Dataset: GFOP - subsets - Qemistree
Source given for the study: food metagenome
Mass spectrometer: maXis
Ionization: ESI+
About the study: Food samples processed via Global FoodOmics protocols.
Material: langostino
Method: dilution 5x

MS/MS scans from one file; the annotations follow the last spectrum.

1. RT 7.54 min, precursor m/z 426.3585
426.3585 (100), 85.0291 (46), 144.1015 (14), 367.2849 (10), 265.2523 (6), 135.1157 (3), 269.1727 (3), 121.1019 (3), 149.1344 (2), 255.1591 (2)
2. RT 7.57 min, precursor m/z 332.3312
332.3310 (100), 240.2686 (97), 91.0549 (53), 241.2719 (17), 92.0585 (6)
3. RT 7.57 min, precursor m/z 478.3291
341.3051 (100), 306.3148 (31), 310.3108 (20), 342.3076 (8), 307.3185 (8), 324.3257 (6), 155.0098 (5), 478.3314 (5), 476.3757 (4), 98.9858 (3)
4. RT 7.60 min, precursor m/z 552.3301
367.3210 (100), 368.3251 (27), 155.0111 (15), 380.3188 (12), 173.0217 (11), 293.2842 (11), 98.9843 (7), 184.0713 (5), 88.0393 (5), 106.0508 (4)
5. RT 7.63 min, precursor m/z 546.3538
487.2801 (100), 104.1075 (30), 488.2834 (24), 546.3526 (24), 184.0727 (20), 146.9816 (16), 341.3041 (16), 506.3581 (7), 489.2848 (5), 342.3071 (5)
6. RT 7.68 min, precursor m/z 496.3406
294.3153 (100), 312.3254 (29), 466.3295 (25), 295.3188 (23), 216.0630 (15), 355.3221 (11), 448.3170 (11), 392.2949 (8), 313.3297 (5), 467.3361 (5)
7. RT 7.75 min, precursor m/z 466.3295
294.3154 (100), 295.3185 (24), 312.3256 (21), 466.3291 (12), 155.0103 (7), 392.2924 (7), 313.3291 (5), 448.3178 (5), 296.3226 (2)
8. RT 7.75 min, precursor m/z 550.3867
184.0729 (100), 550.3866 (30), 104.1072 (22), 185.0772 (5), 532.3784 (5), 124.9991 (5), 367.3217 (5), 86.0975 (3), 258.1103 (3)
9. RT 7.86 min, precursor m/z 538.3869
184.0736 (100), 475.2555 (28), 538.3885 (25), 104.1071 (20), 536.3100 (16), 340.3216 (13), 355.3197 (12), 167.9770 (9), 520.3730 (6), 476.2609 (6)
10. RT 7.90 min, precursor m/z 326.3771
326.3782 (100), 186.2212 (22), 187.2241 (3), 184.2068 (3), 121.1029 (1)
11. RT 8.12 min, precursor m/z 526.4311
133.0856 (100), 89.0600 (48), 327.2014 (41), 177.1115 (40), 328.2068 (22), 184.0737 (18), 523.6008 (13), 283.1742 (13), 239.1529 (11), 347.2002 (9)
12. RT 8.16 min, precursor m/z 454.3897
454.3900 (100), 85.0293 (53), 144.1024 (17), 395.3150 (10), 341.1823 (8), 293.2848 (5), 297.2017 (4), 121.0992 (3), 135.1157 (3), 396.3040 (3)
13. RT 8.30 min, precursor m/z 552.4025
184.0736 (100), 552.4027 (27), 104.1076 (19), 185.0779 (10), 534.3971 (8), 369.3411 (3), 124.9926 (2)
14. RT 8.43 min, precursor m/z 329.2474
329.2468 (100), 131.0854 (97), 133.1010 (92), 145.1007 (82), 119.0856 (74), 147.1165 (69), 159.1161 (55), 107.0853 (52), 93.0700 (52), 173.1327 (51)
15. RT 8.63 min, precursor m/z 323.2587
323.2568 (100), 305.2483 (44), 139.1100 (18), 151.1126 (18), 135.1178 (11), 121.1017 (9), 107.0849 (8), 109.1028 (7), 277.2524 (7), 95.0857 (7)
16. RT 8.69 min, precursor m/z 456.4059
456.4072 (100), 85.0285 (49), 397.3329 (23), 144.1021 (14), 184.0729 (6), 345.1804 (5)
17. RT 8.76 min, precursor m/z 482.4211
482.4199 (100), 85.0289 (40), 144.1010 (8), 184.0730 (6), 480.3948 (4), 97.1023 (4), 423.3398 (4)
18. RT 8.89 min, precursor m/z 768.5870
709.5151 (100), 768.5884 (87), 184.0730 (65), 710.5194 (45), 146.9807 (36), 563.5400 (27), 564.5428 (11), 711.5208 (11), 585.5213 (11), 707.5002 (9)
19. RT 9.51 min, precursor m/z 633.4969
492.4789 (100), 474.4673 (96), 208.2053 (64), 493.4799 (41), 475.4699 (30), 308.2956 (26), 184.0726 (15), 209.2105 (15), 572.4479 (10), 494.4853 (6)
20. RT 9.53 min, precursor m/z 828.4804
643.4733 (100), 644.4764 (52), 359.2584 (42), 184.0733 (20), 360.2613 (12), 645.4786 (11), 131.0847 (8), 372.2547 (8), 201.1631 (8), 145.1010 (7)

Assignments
1 (426.3585): C25H47NO4, seen as [M+H]+: CAR 18:1. The chain is known only by its carbons and double bonds. (acylcarnitine).
Annotated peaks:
m/z 426.3585 C25H48NO4+ (precursor)
m/z 367.2849 C22H39O4+
m/z 265.2523 C18H33O+
m/z 255.1591 C14H23O4+
m/z 144.1015 C7H14NO2+
m/z 85.0291 C4H5O2+
2 (332.3312): [M]+ of C23H42N: Benzyl-dimethyl-tetradecylammonium, CCCCCCCCCCCCCC[N+](C)(C)Cc1ccccc1, or an isomer much like it. Class: Benzene and substituted derivatives.
Possible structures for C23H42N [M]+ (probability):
97% Benzyl-dimethyl-tetradecylammonium, CCCCCCCCCCCCCC[N+](C)(C)Cc1ccccc1
3% something else
Annotated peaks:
m/z 332.3310 C23H42N+ (precursor)
m/z 240.2686 C16H34N+
m/z 91.0549 C7H7+
3 (478.3291): Ion formula probably C24H49NO6P+. Class: Glycerophospholipids.
Possible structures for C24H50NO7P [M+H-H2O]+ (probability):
25% CCCCCCCCCCCCCCCCCC(=O)OCC(O)COP(=O)(O)OCCNC
75% something else
Annotated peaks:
m/z 478.3314 C24H49NO6P+ (precursor)
m/z 341.3051 C21H41O3+
m/z 324.3257 C21H42NO+
m/z 310.3108 C20H40NO+
m/z 306.3148 C21H40N+
m/z 155.0098 C3H8O5P+
4 (552.3301): Composition C26H51NO9P+; not identified further. Class: Glycerophospholipids.
Annotated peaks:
m/z 367.3210 C23H43O3+
m/z 293.2842 C20H37O+
m/z 173.0217 C3H10O6P+
m/z 155.0111 C3H8O5P+
m/z 106.0508 C3H8NO3+
m/z 98.9843 H4O4P+
m/z 88.0393 C3H6NO2+
5 (546.3538): Tentative: LPC 18:0 (C26H54NO7P, [M+Na]+). Branching and the place of the chain on the backbone are not determined. Compound class: lysophosphatidylcholine.
Annotated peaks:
m/z 546.3526 C26H54NNaO7P+ (precursor)
m/z 487.2801 C23H45NaO7P+
m/z 341.3041 C21H41O3+
m/z 146.9816 C2H5NaO4P+
m/z 104.1075 C5H14NO+
6 (496.3406): Composition C24H51NO7P+; not identified further. Class: Glycerophospholipids.
Annotated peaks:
m/z 466.3295 C23H49NO6P+
m/z 448.3170 C23H47NO5P+
m/z 355.3221 C22H43O3+
m/z 312.3254 C20H42NO+
m/z 294.3153 C20H40N+
m/z 216.0630 C5H15NO6P+
7 (466.3295): Ion C23H49NO6P+, likely [M+H]+ of C23H48NO6P; structure open. Class: Glycerophospholipids.
Possible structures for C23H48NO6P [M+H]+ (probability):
9% CCCCCCCCC=CCCCCCCCCNCCOP(=O)(O)OCC(O)CO (in silico)
91% something else
Annotated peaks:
m/z 466.3291 C23H49NO6P+ (precursor)
m/z 448.3178 C23H47NO5P+
m/z 392.2924 C20H43NO4P+
m/z 312.3256 C20H42NO+
m/z 294.3154 C20H40N+
m/z 155.0103 C3H8O5P+
8 (550.3867): Level 3: LPC 20:1 | C28H56NO7P | [M+H]+. Double-bond position and branching are not determined.
Annotated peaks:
m/z 550.3866 C28H57NO7P+ (precursor)
m/z 532.3784 C28H55NO6P+
m/z 367.3217 C23H43O3+
m/z 124.9991 C2H6O4P+
m/z 104.1072 C5H14NO+
9 (538.3869): Fragments are those of a lysophosphatidylcholine. Mass fits LPC 19:0, C27H56NO7P, as [M+H]+. The spectrum gives chain length, not branching or attachment site.
Annotated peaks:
m/z 538.3885 C27H57NO7P+ (precursor)
m/z 355.3197 C22H43O3+
m/z 340.3216 C21H42NO2+
m/z 104.1071 C5H14NO+
10 (326.3771): [M]+ of C22H48N: Didecyl-dimethylammonium, CCCCCCCCCC[N+](C)(C)CCCCCCCCCC, or an isomer much like it. Class: Organonitrogen compounds.
Possible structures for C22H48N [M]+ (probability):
96% Didecyl-dimethylammonium, CCCCCCCCCC[N+](C)(C)CCCCCCCCCC
4% something else
Annotated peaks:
m/z 326.3782 C22H48N+ (precursor)
m/z 186.2212 C12H28N+
m/z 184.2068 C12H26N+
11 (526.4311): Ion C27H60NO8+, likely [M+NH4]+ of C27H56O8; structure open. Class: Organooxygen compounds.
Possible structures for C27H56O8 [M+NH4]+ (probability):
19% CCCCCCCCCCCCCOCCOCCOCCOCCOCCOCCOCCO
10% CCCCCCCCCCCC(C)OCCOCCOCCOCCOCCOCCOCCO (in silico)
71% something else
Annotated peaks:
m/z 327.2014 C14H31O8+
m/z 283.1742 C12H27O7+
12 (454.3897): Lipid: CAR 20:1 (C27H51NO4, [M+H]+). Double-bond position and branching are not determined.
Annotated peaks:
m/z 454.3900 C27H52NO4+ (precursor)
m/z 395.3150 C24H43O4+
m/z 293.2848 C20H37O+
m/z 144.1024 C7H14NO2+
m/z 85.0293 C4H5O2+
13 (552.4025): Fragments are those of a lysophosphatidylcholine. Mass fits LPC 20:0, C28H58NO7P, as [M+H]+.
Annotated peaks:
m/z 552.4027 C28H59NO7P+ (precursor)
m/z 104.1076 C5H14NO+
14 (329.2474): Composition C22H33O2+; not identified further. Class: Fatty Acyls.
Annotated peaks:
m/z 329.2468 C22H33O2+ (precursor)
m/z 173.1327 C13H17+
m/z 159.1161 C12H15+
m/z 147.1165 C11H15+
m/z 145.1007 C11H13+
m/z 133.1010 C10H13+
m/z 131.0854 C10H11+
m/z 119.0856 C9H11+
m/z 107.0853 C8H11+
m/z 93.0700 C7H9+
15 (323.2587): Ion C20H35O3+, likely [M+H]+ of C20H34O3; structure open.
Possible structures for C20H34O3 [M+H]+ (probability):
47% CCCc1oc(CCCCCCCCCCC(=O)O)c(C)c1C
4% CC1=C(CCC(C)CCCC(C)CC(=O)O)C(C)(C)CCC1=O
49% something else
Annotated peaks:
m/z 323.2568 C20H35O3+ (precursor)
m/z 305.2483 C20H33O2+
m/z 277.2524 C19H33O+
m/z 151.1126 C10H15O+
m/z 121.1017 C9H13+
m/z 107.0849 C8H11+
m/z 95.0857 C7H11+
16 (456.4059): acylcarnitine; CAR 20:0; C27H53NO4; [M+H]+. The spectrum gives chain length, not branching or attachment site.
Annotated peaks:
m/z 456.4072 C27H54NO4+ (precursor)
m/z 397.3329 C24H45O4+
m/z 144.1021 C7H14NO2+
m/z 85.0285 C4H5O2+
17 (482.4211): Composition C29H56NO4+; not identified further. Class: Fatty Acyls.
Annotated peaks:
m/z 482.4199 C29H56NO4+ (precursor)
m/z 144.1010 C7H14NO2+
m/z 85.0289 C4H5O2+
18 (768.5870): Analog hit: PC 34:1 | [M+Na]+ | delta -13.9793 | +H2 -O. So [M+Na]+ of C42H84NO7P. The link is tentative.
Annotated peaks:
m/z 768.5884 C42H84NNaO7P+ (precursor)
m/z 709.5151 C39H75NaO7P+
m/z 563.5400 C37H71O3+
19 (633.4969): Composition C34H70N2O6P+; not identified further. Class: Organic phosphoric acids and derivatives.
Annotated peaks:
m/z 492.4789 C32H62NO2+
m/z 474.4673 C32H60NO+
m/z 308.2956 C20H38NO+
m/z 208.2053 C14H26N+
20 (828.4804): Lipid: PS 40:10 (C46H70NO10P, [M+H]+). Sum composition; the individual chains are not resolved.
Annotated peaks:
m/z 643.4733 C43H63O4+
m/z 372.2547 C23H34NO3+
m/z 359.2584 C23H35O3+
m/z 201.1631 C15H21+
m/z 145.1010 C11H13+
m/z 131.0847 C10H11+
